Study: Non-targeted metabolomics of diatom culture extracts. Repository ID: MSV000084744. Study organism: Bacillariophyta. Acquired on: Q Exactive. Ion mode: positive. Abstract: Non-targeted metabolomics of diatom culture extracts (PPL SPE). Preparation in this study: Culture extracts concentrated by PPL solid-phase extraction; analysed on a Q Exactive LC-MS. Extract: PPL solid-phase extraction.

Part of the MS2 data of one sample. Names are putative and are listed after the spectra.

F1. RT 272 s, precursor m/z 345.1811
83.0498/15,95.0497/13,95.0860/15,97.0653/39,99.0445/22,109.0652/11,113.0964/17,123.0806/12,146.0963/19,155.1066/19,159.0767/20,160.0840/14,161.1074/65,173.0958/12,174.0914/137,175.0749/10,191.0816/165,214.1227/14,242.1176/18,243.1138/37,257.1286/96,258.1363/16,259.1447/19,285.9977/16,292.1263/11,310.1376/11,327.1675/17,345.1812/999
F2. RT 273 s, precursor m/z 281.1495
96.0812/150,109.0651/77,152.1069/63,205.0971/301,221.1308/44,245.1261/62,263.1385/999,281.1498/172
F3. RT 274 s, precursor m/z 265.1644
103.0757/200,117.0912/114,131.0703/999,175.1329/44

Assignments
F1 (345.1811): Likely formula C19H24N2O4 ([M+H]+, ion C19H25N2O4+). Confidence 0.81.
Peak assignments: 345.1812 C19H25N2O4+ (precursor); 259.1447 C15H19N2O2+ (loss of C4H6O2); 257.1286 C15H17N2O2+ (loss of C4H8O2); 243.1138 C14H15N2O2+; 242.1176 C15H16NO2+; 214.1227 C14H16NO+; 191.0816 C10H11N2O2+; 175.0749 C11H11O2+; 174.0914 C11H12NO+; 173.0958 C12H13O+; 161.1074 C10H13N2+; 159.0767 C6H11N2O3+; 155.1066 C9H15O2+; 146.0963 C10H12N+; 113.0964 C7H13O+; 109.0652 C7H9O+; 99.0445 C5H7O2+; 97.0653 C6H9O+; 95.0860 C7H11+; 95.0497 C6H7O+; 83.0498 C5H7O+
F2 (281.1495): Tentative composition C14H21N2O4+. Confidence 0.80.
Peak assignments: 281.1498 C14H21N2O4+ (precursor); 263.1385 C14H19N2O3+ (loss of H2O); 205.0971 C11H13N2O2+ (loss of C3H8O2); 152.1069 C9H14NO+; 109.0651 C7H9O+; 96.0812 C6H10N+
F3 (265.1644): Likely formula C12H24O6 ([M+H]+, ion C12H25O6+).
Peak assignments: 175.1329 C9H19O3+ (loss of C3H6O3); 131.0703 C6H11O3+; 117.0912 C6H13O2+; 103.0757 C5H11O2+
Possible structures for C12H24O6 [M+H]+ (probability): CC(O)COC(C)COC(C)COC(C)C(=O)O (in silico), p=0.15; 2-[2-(2-hydroxypropoxy)propoxy]propyl 2-hydroxypropanoate, CC(O)COC(C)COC(C)COC(=O)C(C)O, p=0.05; 18-Crown-6, C1COCCOCCOCCOCCOCCO1, p=0.03; something else, p=0.77
